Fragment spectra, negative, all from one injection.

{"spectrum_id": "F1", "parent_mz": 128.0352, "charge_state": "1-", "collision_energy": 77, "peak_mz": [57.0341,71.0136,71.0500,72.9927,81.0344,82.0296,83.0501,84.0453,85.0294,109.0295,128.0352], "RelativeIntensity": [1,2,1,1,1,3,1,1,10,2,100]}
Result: Ion formula C5H6NO3-; adduct and structure open. Confidence 1.00. tR 627 s.
Fragment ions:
- 57.0341 C3H5O- (loss of C2HNO2)
- 71.0136 C3H3O2- (loss of C2H3NO)
- 72.9927 C2HO3- (loss of C3H5N)
- 82.0296 C4H4NO- (loss of CH2O2)
- 84.0453 C4H6NO- (loss of CO2)
- 85.0294 C4H5O2- (loss of HNCO)
- 128.0352 precursor

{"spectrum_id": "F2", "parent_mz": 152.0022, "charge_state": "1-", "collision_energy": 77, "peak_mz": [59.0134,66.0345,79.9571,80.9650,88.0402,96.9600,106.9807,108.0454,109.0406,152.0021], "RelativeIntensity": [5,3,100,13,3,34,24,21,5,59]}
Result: C3H6NO4S-; most likely C3H7NO4S as [M-H]-. No structure assigned. Likely class: Organic sulfonic acids and derivatives. Confidence 0.93. tR 628 s.
Possible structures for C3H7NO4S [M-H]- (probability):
- 2-formamidoethanesulfonic acid, O=CNCCS(=O)(=O)O (in silico) (0.19)
- not listed (0.81)
Fragment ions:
- 59.0134 C2H3O2- (loss of CH3NO2S)
- 80.9650 HO3S- (loss of C3H5NO)
- 96.9600 HO4S- (loss of C3H5N)
- 106.9807 C2H3O3S- (loss of CH3NO)
- 152.0021 precursor

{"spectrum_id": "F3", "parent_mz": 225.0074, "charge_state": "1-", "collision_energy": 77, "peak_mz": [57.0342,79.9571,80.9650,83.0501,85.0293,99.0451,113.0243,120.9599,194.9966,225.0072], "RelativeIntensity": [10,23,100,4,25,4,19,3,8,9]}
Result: C6H9O7S-; most likely C6H10O7S as [M-H]-. No structure assigned. Confidence 0.99. tR 628 s.
Fragment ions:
- 57.0342 C3H5O-
- 80.9650 HO3S-
- 83.0501 C5H7O-
- 85.0293 C4H5O2-
- 113.0243 C5H5O3-
- 194.9966 C5H7O6S- (loss of CH2O)
- 225.0072 precursor

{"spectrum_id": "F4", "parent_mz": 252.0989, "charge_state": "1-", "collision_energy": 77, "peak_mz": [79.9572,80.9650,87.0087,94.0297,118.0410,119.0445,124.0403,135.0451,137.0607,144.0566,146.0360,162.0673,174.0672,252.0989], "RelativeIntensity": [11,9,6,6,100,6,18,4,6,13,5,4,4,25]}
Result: Best ion formula, uncertain: C11H14N3O4-. Confidence 0.89. tR 629 s.
Fragment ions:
- 87.0087 C3H3O3-
- 94.0297 C5H4NO-
- 118.0410 C6H4N3-
- 124.0403 C6H6NO2-
- 137.0607 C8H9O2-
- 144.0566 C8H6N3-
- 146.0360 C7H4N3O-
- 252.0989 precursor

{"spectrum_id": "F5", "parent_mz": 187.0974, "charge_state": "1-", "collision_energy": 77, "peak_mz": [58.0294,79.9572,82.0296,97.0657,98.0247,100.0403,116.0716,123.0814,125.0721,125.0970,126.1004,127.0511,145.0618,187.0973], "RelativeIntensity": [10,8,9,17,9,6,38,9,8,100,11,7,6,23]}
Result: C9H15O4-; most likely C9H16O4 as [M-H]-. No structure assigned. Confidence 0.96. tR 631 s.
Possible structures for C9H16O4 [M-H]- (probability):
- Azelaic acid, O=C(O)CCCCCCCC(=O)O (0.34)
- not listed (0.66)
Fragment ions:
- 97.0657 C6H9O- (loss of C3H6O3)
- 123.0814 C8H11O- (loss of CH2O2 + H2O)
- 125.0970 C8H13O- (loss of CH2O3)
- 187.0973 precursor

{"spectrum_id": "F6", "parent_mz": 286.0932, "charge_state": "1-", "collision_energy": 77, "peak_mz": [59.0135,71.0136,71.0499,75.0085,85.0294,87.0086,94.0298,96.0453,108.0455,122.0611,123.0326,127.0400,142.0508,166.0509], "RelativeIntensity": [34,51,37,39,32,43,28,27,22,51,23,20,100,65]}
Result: Best ion formula, uncertain: C12H16NO7-. Confidence 0.84. tR 632 s.
Fragment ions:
- 59.0135 C2H3O2-
- 71.0136 C3H3O2-
- 71.0499 C4H7O-
- 75.0085 C2H3O3-
- 85.0294 C4H5O2-
- 87.0086 C3H3O3-
- 94.0298 C5H4NO-
- 96.0453 C5H6NO-
- 108.0455 C6H6NO-
- 122.0611 C7H8NO-
- 123.0326 C6H5NO2-•
- 127.0400 C6H7O3-
- 142.0508 C6H8NO3-
- 166.0509 C8H8NO3-

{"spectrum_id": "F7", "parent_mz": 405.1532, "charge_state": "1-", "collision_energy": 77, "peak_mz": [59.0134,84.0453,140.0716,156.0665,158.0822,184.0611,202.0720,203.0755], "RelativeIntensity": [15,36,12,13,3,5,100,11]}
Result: Ion formula C16H25N2O10-; adduct and structure open. Confidence 0.98. tR 634 s.
Fragment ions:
- 59.0134 C2H3O2-
- 84.0453 C4H6NO-
- 140.0716 C7H10NO2-
- 156.0665 C7H10NO3-
- 184.0611 C8H10NO4-
- 202.0720 C8H12NO5-

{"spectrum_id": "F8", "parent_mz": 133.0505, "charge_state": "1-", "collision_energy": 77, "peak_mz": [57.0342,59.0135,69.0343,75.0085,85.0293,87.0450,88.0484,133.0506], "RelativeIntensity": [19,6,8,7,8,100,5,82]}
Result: Ion formula C5H9O4-; adduct and structure open. Confidence 0.92. tR 635 s.
Fragment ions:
- 57.0342 C3H5O- (loss of C2H4O3)
- 59.0135 C2H3O2- (loss of C3H6O2)
- 69.0343 C4H5O- (loss of CH2O2 + H2O)
- 75.0085 C2H3O3- (loss of C3H6O)
- 85.0293 C4H5O2- (loss of CH4O2)
- 87.0450 C4H7O2- (loss of CH2O2)
- 133.0506 precursor

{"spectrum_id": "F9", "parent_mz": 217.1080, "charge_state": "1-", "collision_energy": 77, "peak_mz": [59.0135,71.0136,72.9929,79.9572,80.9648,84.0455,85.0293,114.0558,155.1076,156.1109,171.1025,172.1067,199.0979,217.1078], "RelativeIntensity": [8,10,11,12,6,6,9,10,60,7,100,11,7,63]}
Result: Ion formula C10H17O5-; adduct and structure open. Confidence 1.00. tR 636 s.
Fragment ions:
- 59.0135 C2H3O2-
- 71.0136 C3H3O2-
- 72.9929 C2HO3-
- 85.0293 C4H5O2-
- 155.1076 C9H15O2- (loss of CH2O3)
- 171.1025 C9H15O3- (loss of CH2O2)
- 199.0979 C10H15O4- (loss of H2O)
- 217.1078 precursor

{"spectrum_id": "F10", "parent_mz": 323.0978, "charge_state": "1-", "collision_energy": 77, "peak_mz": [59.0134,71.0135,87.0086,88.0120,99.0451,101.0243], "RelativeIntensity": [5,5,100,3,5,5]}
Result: C12H19O10-; most likely C12H20O10 as [M-H]-. No structure assigned. Confidence 0.98. tR 637 s.
Fragment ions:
- 59.0134 C2H3O2-
- 71.0135 C3H3O2-
- 87.0086 C3H3O3-
- 99.0451 C5H7O2-
- 101.0243 C4H5O3-

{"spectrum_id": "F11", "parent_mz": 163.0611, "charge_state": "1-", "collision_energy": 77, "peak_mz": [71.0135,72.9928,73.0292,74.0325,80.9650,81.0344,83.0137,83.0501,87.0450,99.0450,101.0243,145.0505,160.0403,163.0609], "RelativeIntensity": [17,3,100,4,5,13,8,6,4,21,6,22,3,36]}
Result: Ion formula C6H11O5-; adduct and structure open. Confidence 1.00. tR 638 s.
Fragment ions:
- 71.0135 C3H3O2- (loss of C3H8O3)
- 73.0292 C3H5O2- (loss of C3H6O3)
- 81.0344 C5H5O- (loss of CH6O4)
- 83.0137 C4H3O2- (loss of C2H8O3)
- 83.0501 C5H7O- (loss of CH4O4)
- 87.0450 C4H7O2- (loss of C2H4O3)
- 99.0450 C5H7O2- (loss of CH2O2 + H2O)
- 101.0243 C4H5O3- (loss of C2H6O2)
- 145.0505 C6H9O4- (loss of H2O)
- 163.0609 precursor

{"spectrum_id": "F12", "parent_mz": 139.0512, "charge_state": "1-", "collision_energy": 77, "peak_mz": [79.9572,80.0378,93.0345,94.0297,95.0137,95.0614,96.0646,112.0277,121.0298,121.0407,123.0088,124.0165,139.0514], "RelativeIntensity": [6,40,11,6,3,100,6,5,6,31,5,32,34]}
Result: Ion formula C6H7N2O2-; adduct and structure open. Likely class: Azoles. Confidence 1.00. tR 642 s.
Fragment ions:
- 80.0378 C4H4N2-•
- 94.0297 C5H4NO- (loss of CH3NO)
- 95.0614 C5H7N2- (loss of CO2)
- 121.0407 C6H5N2O- (loss of H2O)
- 139.0514 precursor

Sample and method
Source given for the study: Mus musculus
Mass spectrometer: Thermo Q Exactive Orbitrap
Study design: Germ-free NOD mice were colonized with stool microbiota from human trial participants who did or did not respond to short-chain fatty acid biotherapy. Stool metabolomes of the pups were compared between mice receiving responder and non-responder microbiota.
Sample metadata: chromatography: HILIC; Merck SeQuant ZIC-pHILIC (150 x 2.1mm,5um); material: Feces
Project: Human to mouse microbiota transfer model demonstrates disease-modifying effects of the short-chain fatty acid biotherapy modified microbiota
